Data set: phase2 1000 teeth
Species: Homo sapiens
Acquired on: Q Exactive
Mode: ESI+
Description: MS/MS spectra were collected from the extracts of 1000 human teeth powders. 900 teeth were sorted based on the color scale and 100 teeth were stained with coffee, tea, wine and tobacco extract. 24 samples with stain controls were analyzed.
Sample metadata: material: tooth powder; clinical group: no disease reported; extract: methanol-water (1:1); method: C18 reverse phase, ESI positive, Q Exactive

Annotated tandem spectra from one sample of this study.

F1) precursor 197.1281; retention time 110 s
strong (>30%): 84.0444 [C4H6NO+] 86.0964 [C5H12N+]
medium (5-30%): 129.0657 [C5H9N2O2+] 197.1282 [C10H17N2O2+ precursor] 141.0657 [C6H9N2O2+] 152.1069 [C9H14NO+] 113.0708 [C5H9N2O+]
weak (<5%): 96.0443 [C5H6NO+]
Annotation: Composition C10H17N2O2+; not identified further. Likely class: Carboxylic acids and derivatives. Confidence 0.93.
Possible structures (probability): N-(2-hydroxy-3-methylbutyl)-5-oxopyrrolidine-2-carboxamide, CC(C)C(O)CNC(=O)C1CCC(=O)N1 as [M+H-H2O]+ (0.06); Fasoracetam, O=C1CCC(C(=O)N2CCCCC2)N1 as [M+H]+ (0.06); N-(3-hydroxypentyl)-5-oxopyrrolidine-2-carboxamide, CCC(O)CCNC(=O)C1CCC(=O)N1 as [M+H-H2O]+ (0.03); not listed (0.85)

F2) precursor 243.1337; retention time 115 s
strong (>30%): 86.0964 [C5H12N+] 132.1018 [C6H14NO2+] 197.1283 [C10H17N2O2+] 84.0445 [C4H6NO+]
medium (5-30%): 243.1321 [C11H19N2O4+ precursor] 129.0658 [C5H9N2O2+] 141.0658 [C6H9N2O2+]
weak (<5%): 225.1227 102.0913
Annotation: Composition C11H19N2O4+; not identified further. Likely class: Carboxylic acids and derivatives. Confidence 1.00.

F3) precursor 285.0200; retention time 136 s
strong (>30%): 156.0112 [C6H6NO2S+ from *S(=O)(=O)c1ccc(N)cc1] 108.0443 [C6H6NO+]
medium (5-30%): 285.0202 [C10H10ClN4O2S+ precursor] 92.0493 [C6H6N+ from *c1ccc(N)cc1]
weak (<5%): 130.0165 [C4H5ClN3+ from *Nc1ccc(Cl)nn1] 110.0599 [C6H8NO+]
Annotation: Putatively Sulfachloropyridazine (C10H9ClN4O2S, [M+H]+): Nc1ccc(S(=O)(=O)Nc2ccc(Cl)nn2)cc1. Class: Benzene and substituted derivatives.

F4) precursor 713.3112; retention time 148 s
strong (>30%): 136.0757 [C8H10NO+] 216.1231
medium (5-30%): 86.0965 [C5H12N+] 223.1079 [C11H15N2O3+] 298.2008 84.0809 [C5H10N+] 123.1168 [C9H15+] 159.0653 [C7H11O4+] 86.0601 [C4H8NO+] 171.0767 [C7H11N2O3+]
Annotation: Composition C34H45N6O11+; not identified further. Confidence 0.91.

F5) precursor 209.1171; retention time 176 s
strong (>30%): 135.0804 [C9H11O+]
medium (5-30%): 209.1169 [C12H17O3+ precursor] 107.0491 [C7H7O+]
Annotation: Composition C12H17O3+; not identified further. Confidence 0.99.

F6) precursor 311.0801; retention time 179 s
strong (>30%): 311.0803 [C12H15N4O4S+ precursor] 156.0768 [C6H10N3O2+ from *Nc1cc(OC)nc(OC)n1] 156.0114 [C6H6NO2S+ from *S(=O)(=O)c1ccc(N)cc1]
medium (5-30%): 108.0444 [C6H6NO+] 245.1031 [C12H13N4O2+] 218.0232 [C6H8N3O4S+ from *S(=O)(=O)Nc1cc(OC)nc(OC)n1]
weak (<5%): 86.0965 230.0798 155.0689 173.0584
Annotation: C12H14N4O4S, seen as [M+H]+. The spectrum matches Sulfadimethoxine, c1cc(S(=O)(=O)Nc2cc(OC)nc(OC)n2)ccc1N (MSI level 2). Compound class: Benzenoids / Benzene and substituted derivatives.

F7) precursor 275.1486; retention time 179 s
strong (>30%): 113.0596 [C6H9O2+] 275.1488 [C13H23O6+ precursor] 89.0597 [C4H9O2+] 133.0859 [C6H13O3+]
medium (5-30%): 187.0963 [C9H15O4+] 219.0569 115.0755 [C6H11O2+] 123.0806 [C8H11O+]
weak (<5%): 169.0857 [C9H13O3+] 143.0703 [C7H11O3+]
Annotation: Composition C13H23O6+; not identified further. Confidence 0.94.

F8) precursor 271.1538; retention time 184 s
strong (>30%): 225.1486 [C13H21O3+] 123.1168 [C9H15+] 151.1118 [C10H15O+] 271.1540 [C14H23O5+ precursor] 109.1012 [C8H13+]
medium (5-30%): 253.1432 [C14H21O4+] 131.0339 [C5H7O4+] 169.1224 [C10H17O2+] 157.0495 [C7H9O4+] 81.0689 [C6H9+]
Annotation: Composition C14H23O5+; not identified further. Confidence 0.99.

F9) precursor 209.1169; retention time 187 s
strong (>30%): 135.0803 [C9H11O+]
medium (5-30%): 209.1171 [C12H17O3+ precursor] 107.0491 [C7H7O+]
Annotation: Composition C12H17O3+; not identified further. Confidence 0.99.

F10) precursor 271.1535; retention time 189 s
strong (>30%): 123.1167 [C9H15+] 151.1116 [C10H15O+] 225.1484 [C13H21O3+] 271.1536 [C14H23O5+ precursor] 109.1011 [C8H13+] 253.1432 [C14H21O4+]
medium (5-30%): 131.0338 [C5H7O4+] 172.1155 116.0528 81.0699 [C6H9+]
Annotation: Composition C14H23O5+; not identified further. Confidence 0.99.

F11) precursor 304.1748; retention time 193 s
strong (>30%): 287.1485 [C14H23O6+] 133.0859 [C6H13O3+] 89.0597 [C4H9O2+]
medium (5-30%): 113.0596 [C6H9O2+] 199.0964 [C10H15O4+]
weak (<5%): 127.0752 259.1436 153.0910
Annotation: Composition C14H26NO6+; not identified further. Confidence 0.98.

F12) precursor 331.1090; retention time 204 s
strong (>30%): 219.0570 203.0618
medium (5-30%): 331.1097 [C18H20O4P+ precursor] 185.0513 245.0724 313.0980 [C18H18O3P+] 271.0880 129.0545 113.0596
weak (<5%): 201.0457
Annotation: C18H20O4P+ fits the precursor and fragments; [M+H]+ of C18H19O4P. Structure not assigned.

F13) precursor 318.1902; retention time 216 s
strong (>30%): 213.1119 [C11H17O4+] 123.0803 [C8H11O+] 301.1637 [C15H25O6+] 151.0752 [C9H11O2+] 169.0857 [C9H13O3+]
medium (5-30%): 195.1013 95.0854 [C7H11+] 257.1379 [C13H21O5+] 133.0857 [C6H13O3+] 89.0596 [C4H9O2+]
Annotation: Ion C15H28NO6+, likely [M+NH4]+ of C15H24O6; structure open. Confidence 0.86.

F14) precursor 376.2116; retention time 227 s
strong (>30%): 191.1066 [C12H15O2+ from *C(C)(C)c1ccc(OCC2CO2)cc1] 209.1172 [C12H17O3+ from *C(C)(C)c1ccc(OCC(O)CO)cc1] 135.0804 [C9H11O+]
medium (5-30%): 173.0961 [C12H13O+] 113.0597
weak (<5%): 341.1749 [C21H25O4+] 376.2135 [C21H30NO5+ precursor]
Annotation: [M+NH4]+, C21H26O5, OCC(O)COc1ccc(C(C)(C)c2ccc(OCC3CO3)cc2)cc1, Bisphenol A (2,3-dihydroxypropyl) glycidyl ether [level 2]

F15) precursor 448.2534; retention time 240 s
strong (>30%): 113.0596 [C6H9O2+]
medium (5-30%): 123.0803 [C8H11O+] 213.1120 [C11H17O4+] 95.0854 [C7H11+] 195.1013 [C11H15O3+] 257.1380 [C13H21O5+] 167.1067 [C10H15O2+] 141.0908 [C8H13O2+] 185.1170 [C10H17O3+]
weak (<5%): 151.0755
Annotation: Ion C21H38NO9+, likely [M+NH4]+ of C21H34O9; structure open. Likely class: Carboxylic acids and derivatives. Confidence 0.98.

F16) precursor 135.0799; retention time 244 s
strong (>30%): 135.0803 [C9H11O+ precursor] 107.0491 [C7H7O+]
medium (5-30%): 95.0491 [C6H7O+] 107.0854 [C8H11+]
Annotation: Composition C9H11O+; not identified further. Likely class: Phenol ethers. Confidence 1.00.

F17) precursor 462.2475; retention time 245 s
strong (>30%): 143.0699 [C7H11O3+] 209.1168 [C12H17O3+] 135.0801 [C9H11O+]
medium (5-30%): 173.0957 [C12H13O+] 277.1425 [C16H21O4+] 87.0439 [C4H7O2+]
weak (<5%): 191.1061 [C12H15O2+] 107.0488 161.0957
Annotation: Ion C25H36NO7+, likely [M+NH4]+ of C25H32O7; structure open. Likely class: Benzene and substituted derivatives. Confidence 0.99.
Possible structures for C25H32O7 [M+NH4]+ (probability): C=C(C)C(=O)OCC(O)COc1ccc(C(C)(C)c2ccc(OCC(O)CO)cc2)cc1 (in silico) (0.23); not listed (0.77)

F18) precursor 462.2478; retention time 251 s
strong (>30%): 143.0702 [C7H11O3+] 209.1171 [C12H17O3+] 135.0803 [C9H11O+]
medium (5-30%): 173.0960 [C12H13O+] 277.1430 [C16H21O4+] 191.1064 [C12H15O2+] 163.1116 [C11H15O+] 87.0441 [C4H7O2+]
weak (<5%): 113.0596 [C6H9O2+] 161.0959 [C11H13O+]
Annotation: Ion C25H36NO7+, likely [M+NH4]+ of C25H32O7; structure open. Likely class: Benzene and substituted derivatives. Confidence 0.99.
Possible structures for C25H32O7 [M+NH4]+ (probability): C=C(C)C(=O)OCC(O)COc1ccc(C(C)(C)c2ccc(OCC(O)CO)cc2)cc1 (in silico) (0.23); not listed (0.77)

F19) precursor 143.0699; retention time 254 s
strong (>30%): 79.0180 [C5H3O+] 88.0232
weak (<5%): 143.0704 [C7H11O3+ precursor] 98.0600
Annotation: Composition C7H11O3+; not identified further. Possibly formed in the source. Confidence 0.98.

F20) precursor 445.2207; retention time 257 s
strong (>30%): 143.0702 [C7H11O3+] 173.0960 [C12H13O+]
medium (5-30%): 135.0439 [C8H7O2+] 277.1429 [C16H21O4+] 87.0441 [C4H7O2+]
weak (<5%): 131.0490 [C9H7O+] 145.0646 107.0491 135.0802 259.1319
Annotation: Ion C25H33O7+, likely [M+H]+ of C25H32O7; structure open. Likely class: Benzene and substituted derivatives. Confidence 0.97.
Possible structures for C25H32O7 [M+H]+ (probability): C=C(C)C(=O)OCC(O)COc1ccc(C(C)(C)c2ccc(OCC(O)CO)cc2)cc1 (in silico) (0.22); not listed (0.78)

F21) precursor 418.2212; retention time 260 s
strong (>30%): 201.1120 [C10H17O4+] 129.0545 [C6H9O3+] 111.0440 [C6H7O2+] 135.0804 [C9H11O+] 147.0651 [C6H11O4+] 401.2168
medium (5-30%): 183.1016 [C10H15O3+] 179.1067 [C11H15O2+] 101.0597 [C5H9O2+] 117.0546 [C5H9O3+]
Annotation: Ion C23H32NO6+, likely [M+NH4]+ of C23H28O6; structure open. Likely class: Benzene and substituted derivatives. Confidence 0.97.

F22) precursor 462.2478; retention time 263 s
strong (>30%): 161.0958 [C11H13O+] 119.0489 [C8H7O+]
medium (5-30%): 209.1169 [C12H17O3+] 191.1062 [C12H15O2+] 149.0595 [C9H9O2+] 131.0489 [C9H7O+] 173.0958 [C12H13O+]
weak (<5%): 91.0540 [C7H7+]
Annotation: Ion C25H36NO7+, likely [M+NH4]+ of C25H32O7; structure open. Confidence 0.95.

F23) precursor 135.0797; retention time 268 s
strong (>30%): 107.0855 [C8H11+]
medium (5-30%): 135.0802 [C9H11O+ precursor] 105.0699 [C8H9+] 91.0542 [C7H7+] 107.0491 [C7H7O+]
weak (<5%): 109.0647 [C7H9O+] 79.0544
Annotation: Composition C9H11O+; not identified further. Likely class: Benzene and substituted derivatives. Possibly formed in the source. Confidence 1.00.

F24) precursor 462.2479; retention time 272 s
strong (>30%): 129.0545 [C6H9O3+] 135.0803 [C9H11O+] 179.1066 [C11H15O2+] 223.1329 [C13H19O3+] 119.0855 [C9H11+]
medium (5-30%): 263.1275 [C15H19O4+] 113.0596 [C6H9O2+] 235.1326 [C14H19O3+] 143.0703 [C7H11O3+] 120.0888
Annotation: Ion C25H36NO7+, likely [M+NH4]+ of C25H32O7; structure open. Likely class: Benzene and substituted derivatives. Confidence 0.97.

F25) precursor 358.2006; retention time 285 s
strong (>30%): 191.1066 [C12H15O2+] 240.1019 [C15H14NO2+] 155.1066 [C9H15O2+] 173.0963 [C12H13O+]
medium (5-30%): 131.0491 [C9H7O+] 87.0443 [C4H7O2+] 173.1176 [C9H17O3+] 335.1516 141.0907 [C8H13O2+] 123.0804 [C8H11O+]
Annotation: Composition C21H28NO4+; not identified further. Likely class: Benzene and substituted derivatives. Confidence 1.00.

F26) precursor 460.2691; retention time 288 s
strong (>30%): 127.0752 [C7H11O2+] 179.1065 [C11H15O2+] 99.0803 [C6H11O+]
medium (5-30%): 135.0802 [C9H11O+] 171.1014 [C9H15O3+] 113.0595 [C6H9O2+]
weak (<5%): 133.0646
Annotation: Ion C26H38NO6+, likely [M+NH4]+ of C26H34O6; structure open. Likely class: Benzene and substituted derivatives. Confidence 0.97.
Possible structures for C26H34O6 [M+NH4]+ (probability): CC(=O)CCCCC(=O)OCCOc1ccc(C(C)(C)c2ccc(OCCO)cc2)cc1 (in silico) (0.15); not listed (0.85)

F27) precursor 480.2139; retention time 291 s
strong (>30%): 143.0701 [C7H11O3+] 227.0832 [C12H16ClO2+] 135.0802 [C9H11O+]
medium (5-30%): 147.0802 [C10H11O+] 173.0959 [C12H13O+] 161.0363 [C7H10ClO2+] 277.1428 [C16H21O4+] 148.0836 87.0440 [C4H7O2+]
weak (<5%): 113.0595 [C6H9O2+]
Annotation: Ion C25H35ClNO6+, likely [M+NH4]+ of C25H31ClO6; structure open. Likely class: Benzene and substituted derivatives. Confidence 0.97.
Possible structures for C25H31ClO6 [M+NH4]+ (probability): C=C(C)C(=O)OCC(O)COc1ccc(C(C)(C)c2ccc(OCC(O)CCl)cc2)cc1 (in silico) (0.19); CC=CC(=O)OCC(O)COc1ccc(C(C)(C)c2ccc(OCC(O)CCl)cc2)cc1 (in silico) (0.04); not listed (0.77)

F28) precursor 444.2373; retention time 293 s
strong (>30%): 143.0703 [C7H11O3+] 191.1065 [C12H15O2+] 135.0803 [C9H11O+] 173.0960 [C12H13O+]
medium (5-30%): 113.0596 [C6H9O2+] 277.1430 [C16H21O4+] 444.2376 [C25H34NO6+ precursor] 233.1538 [C15H21O2+] 87.0440 [C4H7O2+]
weak (<5%): 288.0864 [C15H14NO5+]
Annotation: Composition C25H34NO6+; not identified further. Likely class: Benzene and substituted derivatives. Confidence 1.00.

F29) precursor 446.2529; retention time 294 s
strong (>30%): 179.1062 [C11H15O2+] 113.0594 [C6H9O2+] 135.0800 [C9H11O+]
weak (<5%): 291.1581 [C17H23O4+] 107.0489
Annotation: Ion C25H36NO6+, likely [M+NH4]+ of C25H32O6; structure open. Likely class: Benzene and substituted derivatives. Confidence 0.98.
Possible structures for C25H32O6 [M+NH4]+ (probability): C=C(C)C(=O)OCCOCCOc1ccc(C(C)(C)c2ccc(OCCO)cc2)cc1 (0.46); not listed (0.54)

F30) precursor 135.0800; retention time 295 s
strong (>30%): 135.0803 [C9H11O+ precursor] 107.0491 [C7H7O+]
medium (5-30%): 95.0491 [C6H7O+]
weak (<5%): 107.0854
Annotation: Composition C9H11O+; not identified further. Likely class: Phenol ethers. Confidence 1.00.

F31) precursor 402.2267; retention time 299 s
strong (>30%): 113.0595 [C6H9O2+] 179.1063 [C11H15O2+]
medium (5-30%): 135.0801 [C9H11O+]
weak (<5%): 247.1323
Annotation: Ion C23H32NO5+, likely [M+NH4]+ of C23H28O5; structure open. Likely class: Benzene and substituted derivatives. Confidence 0.99.
Possible structures for C23H28O5 [M+NH4]+ (probability): C=C(C)C(=O)OCCOc1ccc(C(C)(C)c2ccc(OCCO)cc2)cc1 (in silico) (0.20); not listed (0.80)

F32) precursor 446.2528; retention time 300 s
strong (>30%): 113.0595 [C6H9O2+]
medium (5-30%): 223.1327 [C13H19O3+] 135.0802 [C9H11O+] 247.1325 [C15H19O3+]
weak (<5%): 179.1065
Annotation: Ion C25H36NO6+, likely [M+NH4]+ of C25H32O6; structure open. Likely class: Benzene and substituted derivatives. Confidence 0.98.
Possible structures for C25H32O6 [M+NH4]+ (probability): C=C(C)C(=O)OCCOCCOc1ccc(C(C)(C)c2ccc(OCCO)cc2)cc1 (0.46); not listed (0.54)

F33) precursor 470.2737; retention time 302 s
strong (>30%): 113.0596 [C6H9O2+] 193.1222 [C12H17O2+] 165.1273 [C11H17O+]
medium (5-30%): 177.1273 [C12H17O+] 235.1326 [C14H19O3+] 179.1429 [C12H19O+] 279.1586 [C16H23O4+] 147.1167 [C11H15+] 175.1118 [C12H15O+] 81.0700 [C6H9+]
Annotation: Ion C24H40NO8+, likely [M+NH4]+ of C24H36O8; structure open. Confidence 0.95.

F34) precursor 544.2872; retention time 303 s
strong (>30%): 143.0702 [C7H11O3+] 173.0960 [C12H13O+]
medium (5-30%): 135.0802 [C9H11O+] 157.0860 [C8H13O3+] 113.0596 [C6H9O2+] 209.1170 [C12H17O3+] 277.1430 [C16H21O4+] 191.1063 [C12H15O2+] 179.1064 [C11H15O2+]
weak (<5%): 87.0440 [C4H7O2+]
Annotation: Ion C30H42NO8+, likely [M+NH4]+ of C30H38O8; structure open. Likely class: Benzene and substituted derivatives. Confidence 0.97.
Possible structures for C30H38O8 [M+NH4]+ (probability): C=C(C)C(=O)OCC(O)COc1ccc(C(C)(C)c2ccc(OCC(O)COC(=O)C(=C)CC)cc2)cc1 (in silico) (0.13); not listed (0.87)

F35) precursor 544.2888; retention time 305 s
strong (>30%): 143.0702 [C7H11O3+] 157.0858 [C8H13O3+] 173.0959 [C12H13O+]
medium (5-30%): 135.0802 [C9H11O+] 209.1170 [C12H17O3+] 113.0596 [C6H9O2+] 83.0492 [C5H7O+] 277.1429 [C16H21O4+] 191.1064 [C12H15O2+] 87.0440 [C4H7O2+]
Annotation: Ion C30H42NO8+, likely [M+NH4]+ of C30H38O8; structure open. Likely class: Benzene and substituted derivatives. Confidence 1.00.
Possible structures for C30H38O8 [M+NH4]+ (probability): C=C(C)C(=O)OCC(O)COc1ccc(C(C)(C)c2ccc(OCC(O)COC(=O)C(=C)CC)cc2)cc1 (in silico) (0.13); not listed (0.87)

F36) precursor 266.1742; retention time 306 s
strong (>30%): 266.1747 [C15H24NO3+ precursor] 151.0627 [C8H9NO2+•]
medium (5-30%): 166.0862 [C9H12NO2+] 148.0755 [C9H10NO+]
weak (<5%): 150.0548 134.0595
Annotation: Ion C15H24NO3+, likely [M+H]+ of C15H23NO3; structure open. Likely class: Benzene and substituted derivatives. Confidence 1.00.
Possible structures for C15H23NO3 [M+H]+ (probability): 2-butoxyethyl 4-(dimethylamino)benzoate, CCCCOCCOC(=O)c1ccc(N(C)C)cc1 (0.46); 6-hydroxyhexyl 4-(dimethylamino)benzoate, CN(C)c1ccc(C(=O)OCCCCCCO)cc1 (0.23); not listed (0.31)

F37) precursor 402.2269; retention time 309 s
strong (>30%): 113.0596 [C6H9O2+] 179.1065 [C11H15O2+]
medium (5-30%): 133.0647 [C9H9O+] 135.0802 [C9H11O+] 284.1641 [C18H22NO2+]
weak (<5%): 247.1326 [C15H19O3+] 251.1277 284.1281
Annotation: Composition C23H32NO5+; not identified further. Likely class: Benzene and substituted derivatives. Confidence 1.00.

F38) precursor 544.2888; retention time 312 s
strong (>30%): 143.0702 [C7H11O3+] 173.0960 [C12H13O+] 83.0492 [C5H7O+] 209.1171 [C12H17O3+] 135.0803 [C9H11O+] 157.0858 [C8H13O3+]
medium (5-30%): 277.1430 [C16H21O4+] 113.0596 [C6H9O2+] 179.1065 [C11H15O2+] 267.1224 [C14H19O5+]
Annotation: Ion C30H42NO8+, likely [M+NH4]+ of C30H38O8; structure open. Likely class: Benzene and substituted derivatives. Confidence 0.99.
Possible structures for C30H38O8 [M+NH4]+ (probability): C=C(C)C(=O)OCC(O)COc1ccc(C(C)(C)c2ccc(OCC(O)COC(=O)C(=C)CC)cc2)cc1 (in silico) (0.13); not listed (0.87)
